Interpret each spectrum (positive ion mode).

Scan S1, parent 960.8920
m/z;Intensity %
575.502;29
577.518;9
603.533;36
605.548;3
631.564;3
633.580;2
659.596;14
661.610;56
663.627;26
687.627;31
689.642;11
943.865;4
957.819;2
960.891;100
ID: [M+NH4]+ of TG 58:2, C61H114O6 (rule-based lipid annotation). Only the total of carbons and double bonds is known. It comes off at 11.3 min.
Peak assignments: 575.502 C37H67O4+; 577.518 C37H69O4+; 603.533 C39H71O4+; 605.548 C39H73O4+; 631.564 C41H75O4+; 659.596 C43H79O4+; 661.610 C43H81O4+; 663.627 C43H83O4+; 687.627 C45H83O4+; 689.642 C45H85O4+; 943.865 C61H115O6+ (NH3 lost); 960.891 C61H118NO6+ (precursor)

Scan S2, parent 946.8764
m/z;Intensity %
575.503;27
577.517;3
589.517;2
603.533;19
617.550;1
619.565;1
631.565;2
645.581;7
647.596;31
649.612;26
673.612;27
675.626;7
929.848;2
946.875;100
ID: [M+NH4]+ of TG 57:2, C60H112O6 (rule-based lipid annotation). It comes off at 11.2 min.
Peak assignments: 575.503 C37H67O4+; 577.517 C37H69O4+; 589.517 C38H69O4+; 603.533 C39H71O4+; 617.550 C40H73O4+; 619.565 C40H75O4+; 631.565 C41H75O4+; 645.581 C42H77O4+; 647.596 C42H79O4+; 649.612 C42H81O4+; 673.612 C44H81O4+; 675.626 C44H83O4+; 946.875 C60H116NO6+ (precursor)

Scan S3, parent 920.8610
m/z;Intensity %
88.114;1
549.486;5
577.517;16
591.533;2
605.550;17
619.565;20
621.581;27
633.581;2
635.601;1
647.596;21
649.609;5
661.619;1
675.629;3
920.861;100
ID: Lipid: TG 55:1 (C58H110O6, [M+NH4]+). It comes off at 11.2 min.
Peak assignments: 549.486 C35H65O4+; 577.517 C37H69O4+; 591.533 C38H71O4+; 605.550 C39H73O4+; 619.565 C40H75O4+; 621.581 C40H77O4+; 633.581 C41H77O4+; 647.596 C42H79O4+; 675.629 C44H83O4+; 920.861 C58H114NO6+ (precursor)

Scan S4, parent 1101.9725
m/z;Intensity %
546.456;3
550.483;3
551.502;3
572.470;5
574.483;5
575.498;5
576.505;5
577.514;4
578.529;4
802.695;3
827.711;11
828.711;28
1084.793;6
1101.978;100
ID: Unassigned. It comes off at 11.0 min.

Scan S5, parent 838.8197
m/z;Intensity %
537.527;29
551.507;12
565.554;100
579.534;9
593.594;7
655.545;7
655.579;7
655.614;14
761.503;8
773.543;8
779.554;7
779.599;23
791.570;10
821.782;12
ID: Ion formula probably C53H108NO5+. It comes off at 11.2 min.
Peak assignments: 537.527 C35H69O3+; 565.554 C37H73O3+

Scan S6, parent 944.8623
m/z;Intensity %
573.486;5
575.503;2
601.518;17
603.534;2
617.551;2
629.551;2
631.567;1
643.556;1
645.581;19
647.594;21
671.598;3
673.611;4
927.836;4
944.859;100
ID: Level 3: TG 57:3 | C60H110O6 | [M+NH4]+. It comes off at 11.0 min.
Peak assignments: 573.486 C37H65O4+; 575.503 C37H67O4+; 601.518 C39H69O4+; 603.534 C39H71O4+; 617.551 C40H73O4+; 629.551 C41H73O4+; 631.567 C41H75O4+; 645.581 C42H77O4+; 647.594 C42H79O4+; 671.598 C44H79O4+; 673.611 C44H81O4+; 927.836 C60H111O6+ (NH3 lost); 944.859 C60H114NO6+ (precursor)

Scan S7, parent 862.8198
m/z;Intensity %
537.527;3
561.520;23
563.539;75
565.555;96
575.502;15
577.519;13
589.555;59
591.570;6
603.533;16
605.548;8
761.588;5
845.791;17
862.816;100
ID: Level 3: C55H104O5 | [M+NH4]+ | TG O-52:2 or isomer. It comes off at 11.0 min.
Peak assignments: 563.539 C37H71O3+; 565.555 C37H73O3+; 589.555 C39H73O3+; 862.816 C55H108NO5+ (precursor)

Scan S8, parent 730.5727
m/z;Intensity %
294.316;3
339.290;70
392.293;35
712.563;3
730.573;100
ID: Ion formula C41H81NO7P+; adduct and structure open. It comes off at 11.0 min.
Peak assignments: 294.316 C20H40N+; 339.290 C21H39O3+; 730.573 C41H81NO7P+ (precursor)

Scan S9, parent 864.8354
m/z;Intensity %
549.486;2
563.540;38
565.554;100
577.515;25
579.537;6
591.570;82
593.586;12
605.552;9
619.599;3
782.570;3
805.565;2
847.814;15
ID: Ion formula probably C55H110NO5+. It comes off at 11.2 min.
Peak assignments: 563.540 C37H71O3+; 565.554 C37H73O3+; 579.537 C37H71O4+; 591.570 C39H75O3+; 593.586 C39H77O3+; 847.814 C55H107O5+ (NH3 lost)

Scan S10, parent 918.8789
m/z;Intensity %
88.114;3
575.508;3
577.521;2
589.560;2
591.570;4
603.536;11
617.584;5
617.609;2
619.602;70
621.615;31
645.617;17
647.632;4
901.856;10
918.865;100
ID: Ion formula probably C59H116NO5+. It comes off at 11.5 min.
Peak assignments: 591.570 C39H75O3+; 617.584 C41H77O3+; 619.602 C41H79O3+; 621.615 C41H81O3+; 645.617 C43H81O3+; 647.632 C43H83O3+; 901.856 C59H113O5+ (NH3 lost)

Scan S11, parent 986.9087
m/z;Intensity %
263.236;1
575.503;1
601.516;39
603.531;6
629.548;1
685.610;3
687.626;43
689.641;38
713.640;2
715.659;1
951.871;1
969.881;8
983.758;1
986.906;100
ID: triacylglycerol; TG 60:3; C63H116O6; [M+NH4]+. It comes off at 11.3 min.
Peak assignments: 601.516 C39H69O4+; 685.610 C45H81O4+; 687.626 C45H83O4+; 689.641 C45H85O4+; 969.881 C63H117O6+ (NH3 lost); 986.906 C63H120NO6+ (precursor)

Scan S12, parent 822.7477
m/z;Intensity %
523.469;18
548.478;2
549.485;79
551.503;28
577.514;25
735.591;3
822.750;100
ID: Level 3: TG 48:1 | C51H96O6 | [M+NH4]+. It comes off at 11.2 min.
Peak assignments: 549.485 C35H65O4+; 551.503 C35H67O4+; 822.750 C51H100NO6+ (precursor)

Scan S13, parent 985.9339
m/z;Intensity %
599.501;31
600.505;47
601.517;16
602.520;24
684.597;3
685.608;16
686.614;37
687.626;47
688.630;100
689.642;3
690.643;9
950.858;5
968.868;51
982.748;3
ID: Not annotated. It comes off at 11.1 min.

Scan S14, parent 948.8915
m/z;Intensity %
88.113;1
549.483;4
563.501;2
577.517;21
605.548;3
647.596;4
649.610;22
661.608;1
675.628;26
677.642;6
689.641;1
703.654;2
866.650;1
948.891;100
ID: Lipid: TG 57:1 (C60H114O6, [M+NH4]+). It comes off at 11.4 min.
Peak assignments: 563.501 C36H67O4+; 577.517 C37H69O4+; 605.548 C39H73O4+; 647.596 C42H79O4+; 649.610 C42H81O4+; 675.628 C44H83O4+; 677.642 C44H85O4+; 689.641 C45H85O4+; 948.891 C60H118NO6+ (precursor)

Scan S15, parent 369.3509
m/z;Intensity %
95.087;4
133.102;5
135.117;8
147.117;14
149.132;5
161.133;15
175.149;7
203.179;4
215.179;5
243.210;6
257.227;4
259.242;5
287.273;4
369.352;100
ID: Ion formula C27H45+; adduct and structure open. It comes off at 11.1 min.
Peak assignments: 133.102 C10H13+; 135.117 C10H15+; 147.117 C11H15+; 149.132 C11H17+; 161.133 C12H17+; 175.149 C13H19+; 203.179 C15H23+; 215.179 C16H23+; 243.210 C18H27+; 257.227 C19H29+; 259.242 C19H31+; 287.273 C21H35+ (C6H10 lost); 369.352 C27H45+ (precursor)

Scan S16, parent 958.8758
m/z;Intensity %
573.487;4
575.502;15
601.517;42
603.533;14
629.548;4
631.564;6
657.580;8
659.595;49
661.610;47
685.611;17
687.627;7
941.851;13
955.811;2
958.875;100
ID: Lipid: TG 58:3 (C61H112O6, [M+NH4]+). It comes off at 11.1 min.
Peak assignments: 573.487 C37H65O4+; 575.502 C37H67O4+; 601.517 C39H69O4+; 603.533 C39H71O4+; 629.548 C41H73O4+; 631.564 C41H75O4+; 657.580 C43H77O4+; 659.595 C43H79O4+; 661.610 C43H81O4+; 685.611 C45H81O4+; 687.627 C45H83O4+; 941.851 C61H113O6+ (NH3 lost); 958.875 C61H116NO6+ (precursor)

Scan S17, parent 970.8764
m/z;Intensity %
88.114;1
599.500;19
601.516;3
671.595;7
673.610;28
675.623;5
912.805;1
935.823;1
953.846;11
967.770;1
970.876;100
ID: Ion formula C62H116NO6+; adduct and structure open. It comes off at 11.0 min.
Peak assignments: 599.500 C39H67O4+; 601.516 C39H69O4+; 671.595 C44H79O4+; 673.610 C44H81O4+; 970.876 C62H116NO6+ (precursor)

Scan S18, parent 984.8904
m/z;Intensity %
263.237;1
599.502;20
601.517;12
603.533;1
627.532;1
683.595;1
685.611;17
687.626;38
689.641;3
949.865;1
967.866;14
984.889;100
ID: Lipid: TG 60:4 (C63H114O6, [M+NH4]+). Sum composition; the individual chains are not resolved. It comes off at 11.1 min.
Peak assignments: 599.502 C39H67O4+; 601.517 C39H69O4+; 685.611 C45H81O4+; 687.626 C45H83O4+; 689.641 C45H85O4+; 967.866 C63H115O6+ (NH3 lost); 984.889 C63H118NO6+ (precursor)

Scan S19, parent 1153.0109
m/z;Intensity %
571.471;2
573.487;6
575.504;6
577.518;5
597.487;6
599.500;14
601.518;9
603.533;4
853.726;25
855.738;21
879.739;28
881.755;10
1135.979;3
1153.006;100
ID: Ion formula C73H134NO8+; adduct and structure open. It comes off at 11.0 min.
Peak assignments: 853.726 C55H97O6+; 855.738 C54H97NO6+•; 879.739 C57H99O6+; 881.755 C57H101O6+; 1135.979 C73H131O8+ (NH3 lost); 1153.006 C73H134NO8+ (precursor)

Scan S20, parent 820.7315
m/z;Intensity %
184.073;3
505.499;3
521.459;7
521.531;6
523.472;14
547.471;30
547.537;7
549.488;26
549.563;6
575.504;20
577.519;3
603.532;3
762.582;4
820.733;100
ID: C51H94O6, [M+NH4]+: TG 48:2 or an isomer (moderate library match). It comes off at 11.1 min.
Peak assignments: 521.459 C33H61O4+; 523.472 C33H63O4+; 547.471 C35H63O4+; 549.488 C35H65O4+; 575.504 C37H67O4+; 577.519 C37H69O4+; 603.532 C39H71O4+; 820.733 C51H98NO6+ (precursor)

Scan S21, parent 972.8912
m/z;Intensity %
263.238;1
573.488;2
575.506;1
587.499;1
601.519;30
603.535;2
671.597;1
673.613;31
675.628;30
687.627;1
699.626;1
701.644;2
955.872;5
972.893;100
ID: [M+NH4]+ of TG 59:3, C62H114O6 (rule-based lipid annotation). It comes off at 11.2 min.
Peak assignments: 573.488 C37H65O4+; 601.519 C39H69O4+; 603.535 C39H71O4+; 673.613 C44H81O4+; 675.628 C44H83O4+; 701.644 C46H85O4+; 955.872 C62H115O6+ (NH3 lost); 972.893 C62H118NO6+ (precursor)

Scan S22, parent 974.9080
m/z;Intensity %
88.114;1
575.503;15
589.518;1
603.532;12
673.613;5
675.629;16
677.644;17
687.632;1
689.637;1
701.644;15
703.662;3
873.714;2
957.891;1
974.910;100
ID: Lipid: TG 59:2 (C62H116O6, [M+NH4]+). It comes off at 11.5 min.
Peak assignments: 575.503 C37H67O4+; 589.518 C38H69O4+; 603.532 C39H71O4+; 673.613 C44H81O4+; 675.629 C44H83O4+; 677.644 C44H85O4+; 687.632 C45H83O4+; 701.644 C46H85O4+; 703.662 C46H87O4+; 957.891 C62H117O6+ (NH3 lost); 974.910 C62H120NO6+ (precursor)

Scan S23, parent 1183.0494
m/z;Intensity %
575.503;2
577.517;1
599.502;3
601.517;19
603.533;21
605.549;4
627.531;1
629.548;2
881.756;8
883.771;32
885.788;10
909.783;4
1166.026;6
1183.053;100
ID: Ion C75H140NO8+, likely [M+NH4]+ of C75H136O8; structure open. It comes off at 11.3 min.
Peak assignments: 881.756 C57H101O6+; 883.771 C57H103O6+; 885.788 C57H105O6+; 909.783 C58H103NO6+•; 1166.026 C75H137O8+ (NH3 lost); 1183.053 C75H140NO8+ (precursor)

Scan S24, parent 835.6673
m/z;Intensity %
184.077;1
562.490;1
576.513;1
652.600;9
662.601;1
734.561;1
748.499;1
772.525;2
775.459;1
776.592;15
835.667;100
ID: [M+Na]+ of SM 42:2;O2, C47H93N2O6P. It comes off at 11.5 min.
Peak assignments: 184.077 C12H10NO+; 576.513 C33H71NO4P+; 776.592 C44H84NNaO6P+ (C3H9N lost); 835.667 C47H93N2NaO6P+ (precursor)

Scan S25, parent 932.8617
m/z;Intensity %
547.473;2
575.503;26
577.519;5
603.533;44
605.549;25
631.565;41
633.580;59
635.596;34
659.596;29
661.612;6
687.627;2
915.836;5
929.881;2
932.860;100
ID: triacylglycerol; TG 56:2; C59H110O6; [M+NH4]+. Sum composition; the individual chains are not resolved. It comes off at 11.1 min.
Peak assignments: 575.503 C37H67O4+; 577.519 C37H69O4+; 603.533 C39H71O4+; 605.549 C39H73O4+; 631.565 C41H75O4+; 633.580 C41H77O4+; 635.596 C41H79O4+; 659.596 C43H79O4+; 661.612 C43H81O4+; 915.836 C59H111O6+ (NH3 lost); 932.860 C59H114NO6+ (precursor)

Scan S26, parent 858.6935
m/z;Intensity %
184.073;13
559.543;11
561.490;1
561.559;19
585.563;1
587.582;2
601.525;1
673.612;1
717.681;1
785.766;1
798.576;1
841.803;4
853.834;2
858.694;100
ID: Formula only (level 4): ion C49H97NO8P+; adduct uncertain. It comes off at 11.1 min.
Peak assignments: 184.073 C5H15NO4P+; 559.543 C38H71O2+; 561.490 C36H65O4+; 561.559 C38H73O2+; 585.563 C40H73O2+; 673.612 C44H81O4+; 717.681 C47H89O4+; 858.694 C49H97NO8P+ (precursor)

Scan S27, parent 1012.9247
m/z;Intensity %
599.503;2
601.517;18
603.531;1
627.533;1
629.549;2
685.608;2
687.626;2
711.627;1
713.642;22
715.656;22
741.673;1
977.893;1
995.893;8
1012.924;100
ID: Ion formula C65H122NO6+; adduct and structure open. It comes off at 11.3 min.
Peak assignments: 599.503 C39H67O4+; 601.517 C39H69O4+; 629.549 C41H73O4+; 687.626 C45H83O4+; 713.642 C47H85O4+; 715.656 C47H87O4+; 741.673 C49H89O4+; 977.893 C65H117O5+ (H2O + NH3 lost); 1012.924 C65H122NO6+ (precursor)

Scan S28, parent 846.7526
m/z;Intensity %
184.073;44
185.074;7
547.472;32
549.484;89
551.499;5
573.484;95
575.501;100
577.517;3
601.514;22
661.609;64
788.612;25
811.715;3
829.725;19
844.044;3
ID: Level 3: TG 50:3 | C53H96O6 | [M+NH4]+. It comes off at 11.4 min.
Peak assignments: 547.472 C35H63O4+; 575.501 C37H67O4+; 661.609 C43H81O4+; 829.725 C53H97O6+ (NH3 lost)

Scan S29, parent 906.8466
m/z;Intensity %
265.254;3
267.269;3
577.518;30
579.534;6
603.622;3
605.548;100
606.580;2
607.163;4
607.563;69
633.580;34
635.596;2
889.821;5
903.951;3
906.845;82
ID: Level 3: TG 54:1 | C57H108O6 | [M+NH4]+. It comes off at 11.0 min.
Peak assignments: 577.518 C37H69O4+; 579.534 C37H71O4+; 605.548 C39H73O4+; 633.580 C41H77O4+; 889.821 C57H109O6+ (NH3 lost); 906.845 C57H112NO6+ (precursor)

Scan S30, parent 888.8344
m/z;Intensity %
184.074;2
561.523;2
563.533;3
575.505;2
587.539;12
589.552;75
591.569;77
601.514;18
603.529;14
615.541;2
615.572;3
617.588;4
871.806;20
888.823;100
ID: Ion formula C57H110NO5+; adduct and structure open. Class: Glycerolipids. It comes off at 11.0 min.
Peak assignments: 587.539 C39H71O3+; 589.552 C39H73O3+; 591.569 C39H75O3+; 615.572 C41H75O3+; 617.588 C41H77O3+

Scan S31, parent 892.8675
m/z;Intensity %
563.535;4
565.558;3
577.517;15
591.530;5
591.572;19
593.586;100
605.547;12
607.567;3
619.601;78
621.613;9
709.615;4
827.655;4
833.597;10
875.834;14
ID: Ion formula probably C57H114NO5+. It comes off at 11.4 min.
Peak assignments: 591.572 C39H75O3+; 593.586 C39H77O3+; 619.601 C41H79O3+

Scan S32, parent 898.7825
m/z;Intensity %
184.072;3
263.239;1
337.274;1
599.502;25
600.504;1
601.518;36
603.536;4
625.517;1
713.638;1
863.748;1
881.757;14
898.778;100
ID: Lipid: TG 54:5 (C57H100O6, [M+NH4]+). It comes off at 11.3 min.
Peak assignments: 599.502 C39H67O4+; 601.518 C39H69O4+; 603.536 C39H71O4+; 881.757 C57H101O6+ (NH3 lost); 898.778 C57H104NO6+ (precursor)

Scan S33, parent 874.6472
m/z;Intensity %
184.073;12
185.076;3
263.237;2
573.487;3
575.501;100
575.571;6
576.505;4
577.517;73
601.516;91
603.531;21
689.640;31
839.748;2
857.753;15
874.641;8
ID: phosphatidylserine; PS 42:1; C48H92NO10P; [M+H]+. It comes off at 11.4 min.
Peak assignments: 575.501 C37H67O4+; 577.517 C37H69O4+; 601.516 C39H69O4+; 603.531 C39H71O4+

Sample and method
Species: Mus musculus
Study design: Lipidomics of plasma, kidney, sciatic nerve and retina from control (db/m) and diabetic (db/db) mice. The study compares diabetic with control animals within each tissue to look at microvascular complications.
Sample metadata: material: sciatic nerve; genotype: db/db; health: diabetic; enos background: +/+
Study: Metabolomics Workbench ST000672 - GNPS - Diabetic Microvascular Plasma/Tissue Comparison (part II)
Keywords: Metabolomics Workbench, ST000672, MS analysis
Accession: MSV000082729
